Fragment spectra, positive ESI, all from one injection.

add_spectrum(title="S1", pepmass=189.1237, charge="1+", mz=np.array([69.070, 75.056, 83.049, 86.097, 87.100, 97.065, 100.076, 101.060, 125.060, 126.092, 132.102, 133.106, 143.118, 144.102, 144.121, 153.055, 172.097, 189.124]), intensity=np.array([4, 25, 3, 100, 6, 3, 5, 3, 3, 14, 48, 4, 75, 10, 6, 4, 5, 3]), ion=["C5H9+", "C2H7N2O+", "", "C5H12N+", "", "", "C5H10NO+ loss of C3H7NO2", "", "", "C7H12NO+ loss of CH5NO2", "C6H14NO2+ loss of C2H3NO", "", "C7H15N2O+ loss of CH2O2", "C7H14NO2+ loss of CH3NO", "", "", "C8H14NO3+ loss of NH3", "C8H17N2O3+ (precursor)"])
Assignment: C8H17N2O3+; most likely C8H16N2O3 as [M+H]+. No structure assigned. Class: Carboxylic acids and derivatives. (p = 0.94). Retention 0.5 min.
Candidates for C8H16N2O3 [M+H]+, with the chance of each: Gly-Ile, CCC(C)C(NC(=O)CN)C(=O)O (0.15); Gly-Leu, CC(C)CC(NC(=O)CN)C(=O)O (0.12); none of these (0.73)

add_spectrum(title="S2", pepmass=202.1079, charge="1+", mz=np.array([86.096, 88.039, 96.081, 97.065, 121.065, 124.076, 125.060, 125.079, 132.102, 138.092, 142.087, 143.071, 143.090, 144.102, 155.070, 156.066, 156.102, 156.138, 157.105, 157.134, 166.086, 179.991, 184.097]), intensity=np.array([27, 6, 13, 17, 4, 50, 13, 4, 29, 14, 100, 11, 9, 2, 4, 2, 25, 2, 3, 9, 3, 3, 10]), ion=["C5H12N+", "C3H6NO2+", "C6H10N+", "C6H9O+", "C8H9O+ loss of CH7NO3", "C7H10NO+ loss of C2H6O3", "C7H9O2+ loss of C2H7NO2", "", "C6H14NO2+ loss of C3H2O2", "C8H12NO+ loss of CH2O2 + H2O", "C7H12NO2+ loss of C2H4O2", "C7H11O3+ loss of C2H5NO", "", "", "C8H11O3+ loss of CH5NO", "", "C8H14NO2+ loss of CH2O2", "", "", "", "", "", "C9H14NO3+ loss of H2O"])
Assignment: Composition C9H16NO4+; not identified further. (p = 1.00). Retention 0.6 min.

add_spectrum(title="S3", pepmass=252.1231, charge="1+", mz=np.array([55.055, 80.050, 81.034, 83.049, 84.081, 85.028, 86.096, 87.044, 88.047, 101.060, 120.081, 136.062, 136.076, 148.076, 152.071, 154.942, 165.055, 166.086, 167.090, 168.011, 172.952, 173.012, 176.071, 182.082, 191.023, 194.082, 206.118, 208.061, 208.097, 217.071, 234.077, 234.113, 235.107, 236.092, 236.128, 252.123]), intensity=np.array([2, 2, 3, 2, 1, 2, 2, 34, 1, 4, 13, 1, 6, 6, 6, 1, 4, 41, 5, 1, 2, 6, 1, 6, 2, 2, 2, 1, 2, 1, 2, 3, 2, 3, 1, 100]), ion=["C4H7+", "C5H6N+", "C5H5O+", "C5H7O+", "", "", "C5H12N+", "C4H7O2+", "", "C5H9O2+", "C8H10N+", "", "C8H10NO+", "C9H10NO+", "C8H10NO2+", "", "C9H9O3+ loss of C4H9NO", "C9H12NO2+ loss of C4H6O2", "", "", "", "", "", "C9H12NO3+ loss of C4H6O", "", "C10H12NO3+ loss of C3H6O", "", "", "", "", "", "C13H16NO3+ loss of H2O", "", "C12H14NO4+ loss of CH4", "", "C13H18NO4+ (precursor)"])
Assignment: Composition C13H18NO4+; not identified further. (p = 0.99). Retention 0.5 min.

add_spectrum(title="S4", pepmass=246.1337, charge="1+", mz=np.array([70.065, 72.081, 81.034, 84.044, 84.081, 85.028, 86.060, 86.096, 99.044, 100.076, 101.060, 118.086, 129.102, 130.050, 131.058, 132.030, 154.086, 182.045, 182.082, 182.118, 183.066, 183.113, 184.097, 188.092, 200.056, 200.092, 200.129, 211.061, 228.087, 228.123, 228.135, 229.072, 229.118, 230.081, 230.102, 246.134]), intensity=np.array([77, 100, 15, 55, 23, 23, 14, 77, 16, 33, 20, 94, 22, 23, 20, 29, 13, 45, 25, 15, 15, 61, 19, 12, 12, 21, 89, 21, 18, 41, 15, 17, 33, 34, 13, 66]), ion=["C4H8N+", "C4H10N+", "C5H5O+", "C4H6NO+", "C5H10N+", "C4H5O2+", "C4H8NO+", "C5H12N+", "C5H7O2+", "C5H10NO+", "C5H9O2+", "C5H12NO2+", "", "C5H8NO3+", "", "C4H6NO4+", "C8H12NO2+ loss of C3H8O3", "", "C9H12NO3+ loss of C2H8O2", "C10H16NO2+ loss of CH2O2 + H2O", "C9H11O4+ loss of C2H9NO", "", "C9H14NO3+ loss of C2H6O2", "C8H14NO4+ loss of C3H6O", "", "C9H14NO4+ loss of C2H6O", "C10H18NO3+ loss of CH2O2", "", "", "C11H18NO4+ loss of H2O", "", "", "", "", "C10H16NO5+ loss of CH4", "C11H20NO5+ (precursor)"])
Assignment: Composition C11H20NO5+; not identified further. (p = 1.00). Retention 0.4 min.

add_spectrum(title="S5", pepmass=208.1335, charge="1+", mz=np.array([55.055, 59.050, 77.060, 81.034, 83.049, 87.044, 89.060, 101.060, 103.039, 103.075, 108.081, 109.084, 110.060, 122.060, 124.076, 146.060, 156.975, 161.071, 162.091, 163.096, 164.071, 184.970, 190.086, 192.066, 192.102, 208.133]), intensity=np.array([18, 7, 2, 5, 7, 16, 5, 32, 13, 2, 69, 5, 17, 2, 4, 2, 4, 3, 3, 4, 2, 6, 3, 2, 2, 100]), ion=["C4H7+", "C3H7O+", "", "C5H5O+", "C5H7O+", "C4H7O2+", "", "C5H9O2+", "", "", "C7H10N+", "", "C6H8NO+ loss of C6H10O", "", "C7H10NO+ loss of C5H8O", "", "", "", "", "", "", "", "", "", "", "C12H18NO2+ (precursor)"])
Assignment: Composition C12H18NO2+; not identified further. (p = 1.00). Retention 0.6 min.

add_spectrum(title="S6", pepmass=222.1126, charge="1+", mz=np.array([55.055, 70.065, 73.029, 81.034, 83.049, 84.081, 85.029, 86.097, 87.044, 96.044, 101.060, 107.049, 107.086, 108.045, 119.016, 123.092, 125.096, 136.076, 141.055, 152.071, 154.942, 163.062, 169.050, 172.953, 176.071, 176.107, 178.074, 178.087, 194.118, 204.102, 205.098, 206.045, 206.081, 206.092, 206.118, 222.113]), intensity=np.array([4, 1, 1, 2, 3, 1, 1, 1, 10, 2, 7, 1, 5, 2, 2, 7, 7, 2, 2, 2, 3, 2, 1, 4, 3, 3, 2, 12, 1, 3, 11, 1, 6, 1, 1, 100]), ion=["C4H7+", "C4H8N+", "C3H5O2+", "C5H5O+", "C5H7O+", "C5H10N+", "C4H5O2+", "C5H12N+", "C4H7O2+", "C5H6NO+", "C5H9O2+", "C7H7O+", "C8H11+", "C6H6NO+", "", "", "C8H13O+ loss of C4H3NO2", "C8H10NO+ loss of C4H6O2", "C7H9O3+ loss of C5H7N", "C8H10NO2+ loss of C4H6O", "", "", "", "", "C10H10NO2+ loss of C2H6O", "C11H14NO+ loss of CH2O2", "", "C10H12NO2+ loss of C2H4O", "C11H16NO2+ loss of CO", "C12H14NO2+ loss of H2O", "", "", "C11H12NO3+ loss of CH4", "", "", "C12H16NO3+ (precursor)"])
Assignment: Composition C12H16NO3+; not identified further. (p = 0.99). Retention 0.5 min.

add_spectrum(title="S7", pepmass=260.1606, charge="1+", mz=np.array([69.070, 75.056, 83.061, 84.045, 84.081, 85.065, 86.060, 86.097, 87.100, 96.044, 99.044, 101.071, 102.055, 119.049, 123.044, 129.066, 130.050, 132.102, 143.118, 147.044, 165.055, 168.102, 169.134, 171.113, 196.145, 197.129, 198.132, 214.108, 215.111, 216.102, 225.123, 236.941, 242.150, 243.134, 243.153, 244.138]), intensity=np.array([6, 4, 39, 58, 6, 21, 5, 88, 4, 43, 5, 7, 5, 9, 17, 36, 29, 44, 30, 10, 15, 5, 4, 5, 23, 100, 9, 43, 5, 5, 5, 5, 97, 54, 11, 6]), ion=["C5H9+", "C2H7N2O+", "C4H7N2+", "C4H6NO+", "C5H10N+", "C5H9O+", "C4H8NO+", "C5H12N+", "", "C5H6NO+", "C5H7O2+", "C4H9N2O+", "C4H8NO2+", "C8H7O+", "C7H7O2+", "C5H9N2O2+", "C5H8NO3+", "C6H14NO2+", "C7H15N2O+", "", "", "C9H14NO2+ loss of C2H8N2O2", "C9H17N2O+ loss of C2H5NO3", "C8H15N2O2+ loss of C3H7NO2", "C10H18N3O+ loss of CH2O2 + H2O", "C10H17N2O2+ loss of CH5NO2", "", "C10H16NO4+ loss of CH6N2", "", "", "C11H17N2O3+ loss of H2O + NH3", "", "C11H20N3O3+ loss of H2O", "C11H19N2O4+ loss of NH3", "", ""])
Assignment: C11H22N3O4+; most likely C11H21N3O4 as [M+H]+. No structure assigned. Class: Carboxylic acids and derivatives. (p = 0.96). Retention 0.6 min.
Candidates for C11H21N3O4 [M+H]+, with the chance of each: Gln-Ile, CCC(C)C(NC(=O)C(N)CCC(N)=O)C(=O)O (0.10); Gln-Leu, CC(C)CC(NC(=O)C(N)CCC(N)=O)C(=O)O (0.06); none of these (0.84)

add_spectrum(title="S8", pepmass=184.0972, charge="1+", mz=np.array([79.054, 81.070, 84.960, 85.029, 85.065, 86.097, 93.070, 95.049, 95.086, 96.081, 97.065, 107.049, 107.086, 109.065, 113.964, 114.092, 114.964, 117.980, 121.065, 123.081, 124.076, 125.060, 125.079, 126.092, 138.092, 139.076, 139.087, 140.071, 142.087, 143.090, 156.102, 165.066, 166.086, 167.070, 167.107, 184.097]), intensity=np.array([6, 7, 9, 8, 12, 7, 8, 7, 5, 51, 48, 6, 7, 11, 14, 6, 6, 6, 11, 6, 90, 26, 7, 5, 32, 7, 9, 10, 100, 7, 27, 5, 10, 8, 6, 17]), ion=["C6H7+", "C6H9+", "", "C4H5O2+ loss of C5H9NO", "C5H9O+ loss of C4H5NO2", "C5H12N+ loss of C4H2O3", "C7H9+ loss of C2H5NO3", "C6H7O+ loss of C3H7NO2", "C7H11+ loss of C2H3NO3", "C6H10N+ loss of C3H4O3", "C6H9O+ loss of C3H5NO2", "C7H7O+ loss of C2H7NO2", "C8H11+ loss of CH3NO3", "C7H9O+ loss of C2H5NO2", "", "C6H12NO+ loss of C3H2O2", "", "", "C8H9O+ loss of CH5NO2", "C8H11O+ loss of CH3NO2", "C7H10NO+ loss of C2H4O2", "C7H9O2+ loss of C2H5NO", "", "C7H12NO+ loss of C2H2O2", "C8H12NO+ loss of CH2O2", "C8H11O2+ loss of CH3NO", "", "C7H10NO2+ loss of C2H4O", "C7H12NO2+ loss of C2H2O", "", "C8H14NO2+ loss of CO", "", "C9H12NO2+ loss of H2O", "C9H11O3+ loss of NH3", "", "C9H14NO3+ (precursor)"])
Assignment: Composition C9H14NO3+; not identified further. (p = 0.99). Retention 0.6 min.

add_spectrum(title="S9", pepmass=213.1236, charge="1+", mz=np.array([70.065, 72.081, 84.045, 86.060, 87.044, 89.060, 90.063, 107.070, 110.060, 116.071, 122.060, 126.055, 133.086, 134.089, 136.076, 140.071, 150.091, 151.076, 151.096, 152.070, 154.086, 155.070, 167.071, 167.082, 168.066, 168.102, 169.050, 170.080, 177.102, 185.104, 194.082, 195.113, 195.123, 196.097, 196.126, 213.124]), intensity=np.array([13, 29, 9, 12, 31, 100, 8, 8, 6, 50, 6, 41, 43, 7, 6, 7, 7, 6, 6, 6, 6, 9, 7, 10, 8, 7, 8, 21, 30, 61, 6, 40, 49, 49, 11, 44]), ion=["C4H8N+", "C4H10N+", "C4H6NO+", "C4H8NO+", "C4H7O2+", "C4H9O2+", "", "C4H11O3+", "C6H8NO+", "C5H10NO2+ loss of C5H7NO", "C7H8NO+ loss of C3H9NO2", "C6H8NO2+ loss of C4H9NO", "C6H13O3+ loss of C4H4N2", "", "C8H10NO+ loss of C2H7NO2", "C7H10NO2+ loss of C3H7NO", "C9H12NO+ loss of CH5NO2", "C9H11O2+ loss of CH6N2O", "", "C8H10NO2+ loss of C2H7NO", "C8H12NO2+ loss of C2H5NO", "C8H11O3+ loss of C2H6N2", "C9H11O3+ loss of CH6N2", "C8H11N2O2+ loss of C2H6O", "C8H10NO3+ loss of C2H7N", "C9H14NO2+ loss of CH3NO", "", "", "C10H13N2O+ loss of 2 H2O", "", "", "C10H15N2O2+ loss of H2O", "", "C10H14NO3+ loss of NH3", "", "C10H17N2O3+ (precursor)"])
Assignment: C10H17N2O3+; most likely C10H16N2O3 as [M+H]+. No structure assigned. (p = 0.94). Retention 0.5 min.
Candidates for C10H16N2O3 [M+H]+, with the chance of each: OCCc1cnc(CCO)c(CCO)n1 (in silico) (0.13); none of these (0.87)

add_spectrum(title="S10", pepmass=152.1283, charge="1+", mz=np.array([57.034, 57.070, 59.050, 60.053, 79.054, 89.060, 93.070, 95.013, 95.049, 96.044, 97.065, 100.024, 101.025, 102.022, 107.049, 109.065, 110.060, 111.044, 111.081, 117.091, 124.076, 125.060, 126.055, 128.020, 129.020, 130.017, 130.982, 135.102]), intensity=np.array([4, 3, 100, 3, 3, 2, 4, 2, 14, 13, 3, 3, 2, 3, 4, 2, 3, 2, 11, 5, 3, 10, 3, 5, 4, 5, 2, 2]), ion=["", "", "C3H7O+ loss of C3H11NO2", "", "", "", "", "", "", "", "", "", "", "", "", "", "", "", "", "C6H13O2+ loss of H2O + NH3", "", "", "", "", "", "", "", ""])
Assignment: C6H18NO3+; most likely C6H14O3 as [M+NH4]+. No structure assigned. (p = 0.94). Retention 0.6 min.
Candidates for C6H14O3 [M+NH4]+, with the chance of each: poly(propylene glycol) macromolecule, CC(O)COC(C)CO (0.11); 1,1'-oxydi-2-propanol, CC(O)COCC(C)O (0.07); none of these (0.82)

add_spectrum(title="S11", pepmass=266.1382, charge="1+", mz=np.array([55.055, 70.065, 72.081, 81.034, 83.049, 84.081, 86.096, 87.044, 99.044, 101.060, 120.045, 120.081, 121.089, 122.072, 129.102, 130.050, 136.076, 148.076, 150.055, 150.077, 166.086, 167.082, 167.090, 168.066, 176.016, 189.040, 204.103, 219.149, 220.097, 238.016, 248.092, 248.128, 249.124, 250.107, 250.119, 266.139]), intensity=np.array([11, 2, 3, 5, 4, 2, 2, 3, 2, 15, 19, 20, 2, 4, 2, 3, 3, 2, 3, 2, 33, 2, 4, 7, 6, 2, 2, 2, 3, 4, 6, 2, 3, 4, 2, 100]), ion=["C4H7+", "C4H8N+", "C4H10N+", "C5H5O+", "C5H7O+", "C5H10N+", "C5H12N+", "C4H7O2+", "C5H7O2+", "C5H9O2+", "C7H6NO+", "C8H10N+", "", "", "", "C5H8NO3+", "C8H10NO+", "C9H10NO+", "C8H8NO2+", "", "C9H12NO2+", "", "", "C8H10NO3+ loss of C6H10O", "", "", "C12H14NO2+ loss of C2H6O2", "", "C12H14NO3+ loss of C2H6O", "", "", "C14H18NO3+ loss of H2O", "", "C13H16NO4+ loss of CH4", "", "C14H20NO4+ (precursor)"])
Assignment: Composition C14H20NO4+; not identified further. (p = 0.98). Retention 0.5 min.

add_spectrum(title="S12", pepmass=243.1337, charge="1+", mz=np.array([70.065, 81.034, 83.061, 84.045, 84.081, 86.060, 86.097, 99.044, 100.076, 100.112, 101.060, 108.045, 109.065, 111.044, 116.071, 121.065, 122.060, 123.044, 126.055, 129.066, 129.102, 130.050, 132.102, 140.144, 152.071, 165.091, 179.071, 180.066, 181.086, 197.129, 198.113, 215.175, 225.124, 226.108, 226.144, 243.134]), intensity=np.array([17, 9, 14, 75, 12, 12, 100, 10, 19, 33, 12, 12, 11, 10, 11, 16, 13, 25, 9, 32, 10, 18, 36, 12, 11, 9, 11, 14, 10, 62, 12, 22, 13, 12, 11, 21]), ion=["C4H8N+", "C5H5O+", "C4H7N2+", "C4H6NO+", "C5H10N+", "C4H8NO+", "C5H12N+", "C5H7O2+", "C5H10NO+", "C6H14N+", "C5H9O2+", "C6H6NO+", "C7H9O+", "C6H7O2+", "C5H10NO2+", "C8H9O+", "C7H8NO+", "C7H7O2+", "C6H8NO2+", "C5H9N2O2+", "C6H13N2O+", "C5H8NO3+", "C6H14NO2+", "C9H18N+", "C8H10NO2+ loss of C3H9NO2", "C10H13O2+ loss of CH6N2O2", "C10H11O3+ loss of CH8N2O", "C9H10NO3+ loss of C2H9NO", "C10H13O3+ loss of CH6N2O", "C10H17N2O2+ loss of CH2O2", "C10H16NO3+ loss of CH3NO", "", "C11H17N2O3+ loss of H2O", "C11H16NO4+ loss of NH3", "", "C11H19N2O4+ (precursor)"])
Assignment: Composition C11H19N2O4+; not identified further. (p = 1.00). Retention 0.6 min.

add_spectrum(title="S13", pepmass=175.0968, charge="1+", mz=np.array([55.018, 55.055, 59.050, 60.056, 67.055, 69.034, 69.070, 70.065, 71.049, 72.081, 79.054, 81.034, 83.049, 83.086, 87.044, 93.070, 97.028, 97.065, 99.044, 100.076, 101.060, 111.044, 111.081, 113.060, 115.076, 116.071, 125.003, 127.076, 129.055, 129.091, 139.039, 139.076, 140.079, 157.050, 157.086, 159.077]), intensity=np.array([8, 17, 10, 13, 7, 8, 28, 22, 14, 7, 14, 24, 14, 18, 31, 21, 20, 81, 31, 13, 42, 19, 65, 8, 73, 13, 8, 10, 46, 20, 7, 100, 8, 9, 43, 9]), ion=["C3H3O+", "C4H7+", "C3H7O+", "", "C5H7+", "C4H5O+", "C5H9+", "", "C4H7O+", "", "C6H7+ loss of C2H8O4", "C5H5O+ loss of C3H10O3", "C5H7O+ loss of C3H8O3", "C6H11+ loss of C2H4O4", "C4H7O2+ loss of C4H8O2", "C7H9+ loss of CH6O4", "C5H5O2+ loss of C3H10O2", "C6H9O+ loss of C2H6O3", "C5H7O2+ loss of C3H8O2", "", "C5H9O2+ loss of C3H6O2", "C6H7O2+ loss of C2H8O2", "C7H11O+ loss of CH2O2 + H2O", "C6H9O2+ loss of C2H6O2", "C6H11O2+ loss of C2H4O2", "", "", "C7H11O2+ loss of CH4O2", "C6H9O3+ loss of C2H6O", "C7H13O2+ loss of CH2O2", "", "C8H11O2+ loss of 2 H2O", "", "", "C8H13O3+ loss of H2O", ""])
Assignment: C8H15O4+ fits the precursor and fragments; [M+H]+ of C8H14O4. Structure not assigned. Retention 0.5 min.

add_spectrum(title="S14", pepmass=155.1067, charge="1+", mz=np.array([55.055, 67.055, 69.034, 69.070, 71.049, 72.937, 79.054, 81.034, 81.070, 83.049, 85.065, 90.948, 93.070, 95.049, 95.086, 97.029, 97.065, 99.044, 109.029, 109.065, 109.101, 110.060, 110.072, 110.097, 111.044, 111.081, 113.964, 127.076, 131.975, 137.024, 137.060, 137.096, 138.055, 139.039, 139.076, 155.107]), intensity=np.array([10, 14, 8, 15, 28, 28, 9, 7, 23, 22, 18, 8, 16, 35, 37, 42, 100, 72, 17, 33, 15, 52, 12, 8, 21, 15, 72, 17, 15, 10, 11, 14, 18, 7, 14, 70]), ion=["C4H7+", "C5H7+ loss of C4H8O2", "C4H5O+ loss of C5H10O", "C5H9+ loss of C4H6O2", "C4H7O+ loss of C5H8O", "", "C6H7+ loss of C3H8O2", "C5H5O+ loss of C4H10O", "C6H9+ loss of C3H6O2", "C5H7O+ loss of C4H8O", "C5H9O+ loss of C4H6O", "", "C7H9+ loss of C2H6O2", "C6H7O+ loss of C3H8O", "C7H11+ loss of C2H4O2", "C5H5O2+ loss of C4H10", "C6H9O+ loss of C3H6O", "C5H7O2+ loss of C4H8", "", "C7H9O+ loss of C2H6O", "C8H13+ loss of CH2O2", "", "", "", "C6H7O2+ loss of C3H8", "C7H11O+ loss of C2H4O", "", "C7H11O2+ loss of C2H4", "", "", "", "C9H13O+ loss of H2O", "", "", "C8H11O2+ loss of CH4", "C9H15O2+ (precursor)"])
Assignment: C9H15O2+; most likely C9H14O2 as [M+H]+. No structure assigned. (p = 0.96). Retention 0.6 min.
Candidates for C9H14O2 [M+H]+, with the chance of each: 4-methyloct-3-ene-2,7-dione, CC(=O)C=C(C)CCC(C)=O (0.06); 3-methyloct-3-ene-2,7-dione, CC(=O)CCC=C(C)C(C)=O (0.06); none of these (0.88)

add_spectrum(title="S15", pepmass=267.1335, charge="1+", mz=np.array([55.055, 69.045, 70.065, 71.049, 81.034, 83.049, 84.081, 87.044, 99.044, 101.060, 120.045, 120.081, 121.084, 133.076, 134.097, 136.076, 139.087, 150.055, 152.057, 152.071, 166.086, 167.082, 168.066, 169.097, 182.082, 204.102, 222.076, 222.113, 223.144, 224.961, 232.097, 249.124, 250.108, 250.144, 251.101, 267.132]), intensity=np.array([16, 12, 5, 5, 9, 6, 4, 7, 13, 22, 17, 100, 11, 4, 4, 4, 7, 9, 15, 6, 14, 7, 18, 23, 4, 3, 3, 5, 3, 3, 5, 7, 14, 3, 4, 33]), ion=["C4H7+", "C3H5N2+", "C4H8N+", "C4H7O+", "C5H5O+", "C5H7O+", "C5H10N+", "C4H7O2+", "C5H7O2+", "C5H9O2+", "C7H6NO+", "C8H10N+", "", "C8H9N2+", "C9H12N+", "", "C7H11N2O+", "C8H8NO2+", "", "C8H10NO2+", "C9H12NO2+", "C8H11N2O2+", "C8H10NO3+ loss of C5H9NO", "C8H13N2O2+ loss of C5H6O2", "", "", "", "C12H16NO3+ loss of CH3NO", "", "", "C13H14NO3+ loss of H2O + NH3", "C13H17N2O3+ loss of H2O", "C13H16NO4+ loss of NH3", "", "", "C13H19N2O4+ (precursor)"])
Assignment: Best formula C13H18N2O4 as [M+H]+; not identified further. Retention 0.5 min.

add_spectrum(title="S16", pepmass=298.1281, charge="1+", mz=np.array([55.055, 69.034, 70.065, 73.065, 85.028, 87.032, 87.044, 89.060, 91.054, 101.060, 108.045, 120.081, 121.084, 130.065, 131.058, 132.081, 144.081, 156.082, 162.091, 166.086, 178.087, 181.097, 198.092, 199.108, 209.129, 216.102, 234.113, 235.116, 244.097, 252.123, 253.155, 262.108, 263.111, 280.118, 281.122, 298.127]), intensity=np.array([8, 5, 7, 6, 13, 6, 17, 9, 9, 11, 5, 42, 6, 7, 17, 20, 9, 6, 6, 14, 8, 10, 10, 6, 8, 12, 86, 13, 7, 19, 10, 53, 10, 100, 18, 25]), ion=["C4H7+", "C4H5O+", "C4H8N+", "C4H9O+", "C4H5O2+", "", "C4H7O2+", "C4H9O2+", "C7H7+", "C5H9O2+", "C6H6NO+", "C8H10N+", "", "C9H8N+", "", "C9H10N+", "C10H10N+", "C11H10N+", "C10H12NO+", "C9H12NO2+", "C10H12NO2+", "", "C13H12NO+", "", "", "C13H14NO2+ loss of CH6O4", "C13H16NO3+ loss of CH2O2 + H2O", "", "C14H14NO3+ loss of 3 H2O", "C13H18NO4+ loss of CH2O2", "", "C14H16NO4+ loss of 2 H2O", "", "C14H18NO5+ loss of H2O", "", "C14H20NO6+ (precursor)"])
Assignment: C14H20NO6+; most likely C14H19NO6 as [M+H]+. No structure assigned. Class: Carboxylic acids and derivatives. (p = 0.95). Retention 0.6 min.
Candidates for C14H19NO6 [M+H]+, with the chance of each: O=C(O)C(Cc1ccccc1)NCC1(O)OCC(O)C1O (0.24); O=C(O)C(Cc1ccccc1)NCC(=O)C(O)C(O)CO (0.19); none of these (0.57)

add_spectrum(title="S17", pepmass=227.1027, charge="1+", mz=np.array([70.065, 81.034, 84.045, 85.028, 87.044, 98.060, 101.060, 110.060, 112.087, 115.050, 116.071, 117.074, 124.076, 126.055, 136.076, 137.060, 142.050, 149.060, 165.055, 166.086, 167.071, 167.081, 181.050, 181.097, 182.082, 191.082, 193.050, 208.097, 209.092, 209.129, 210.076, 210.113, 211.061, 211.072, 212.056, 227.103]), intensity=np.array([54, 6, 53, 5, 15, 7, 6, 6, 7, 9, 100, 8, 8, 8, 5, 6, 6, 7, 17, 5, 15, 8, 6, 18, 11, 5, 5, 9, 22, 9, 8, 11, 9, 5, 11, 37]), ion=["C4H8N+", "C5H5O+", "C4H6NO+", "C4H5O2+", "C4H7O2+", "C5H8NO+", "C5H9O2+", "C6H8NO+", "", "C4H7N2O2+", "C5H10NO2+", "", "C7H10NO+", "C6H8NO2+", "C8H10NO+ loss of C2H5NO3", "C8H9O2+ loss of C2H6N2O2", "C6H8NO3+ loss of C4H7NO", "C9H9O2+ loss of CH6N2O2", "C9H9O3+ loss of CH6N2O", "C9H12NO2+ loss of CH3NO2", "C9H11O3+ loss of CH4N2O", "C8H11N2O2+ loss of C2H4O2", "C9H9O4+ loss of CH6N2", "C9H13N2O2+ loss of CH2O2", "C9H12NO3+ loss of CH3NO", "C10H11N2O2+ loss of 2 H2O", "", "", "C10H13N2O3+ loss of H2O", "", "C10H12NO4+ loss of NH3", "", "", "C9H11N2O4+ loss of CH4", "", "C10H15N2O4+ (precursor)"])
Assignment: Composition C10H15N2O4+; not identified further. (p = 1.00). Retention 0.5 min.

add_spectrum(title="S18", pepmass=287.1238, charge="1+", mz=np.array([56.051, 70.066, 72.082, 81.034, 82.066, 84.082, 86.061, 86.097, 101.061, 112.077, 114.056, 116.071, 127.039, 128.071, 130.050, 140.071, 142.087, 168.077, 169.097, 175.119, 183.113, 185.092, 197.093, 210.076, 211.108, 212.111, 224.092, 241.118, 242.122, 244.097, 252.087, 268.129, 269.113, 270.076, 270.116, 287.123]), intensity=np.array([4, 12, 5, 4, 5, 4, 4, 4, 5, 8, 8, 4, 4, 4, 3, 37, 12, 4, 8, 8, 9, 6, 24, 5, 100, 14, 3, 38, 5, 10, 6, 6, 75, 8, 10, 14]), ion=["", "C4H8N+", "C4H10N+", "", "C5H8N+", "C5H10N+", "", "C5H12N+", "C5H9O2+", "C6H10NO+", "C5H8NO2+", "C5H10NO2+", "", "C6H10NO2+", "", "C7H10NO2+", "C7H12NO2+", "", "C8H13N2O2+", "", "C9H15N2O2+", "C8H13N2O3+", "C9H13N2O3+ loss of C3H6O3", "C10H12NO4+ loss of C2H7NO2", "C10H15N2O3+ loss of C2H4O3", "", "", "C11H17N2O4+ loss of CH2O2", "", "", "C12H14NO5+ loss of H2O + NH3", "", "C12H17N2O5+ loss of H2O", "", "", "C12H19N2O6+ (precursor)"])
Assignment: C12H19N2O6+; most likely C12H18N2O6 as [M+H]+. No structure assigned. (p = 0.80). Retention 0.4 min.

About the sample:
Source: Homo sapiens
Mass spectrometer: Q Exactive
Study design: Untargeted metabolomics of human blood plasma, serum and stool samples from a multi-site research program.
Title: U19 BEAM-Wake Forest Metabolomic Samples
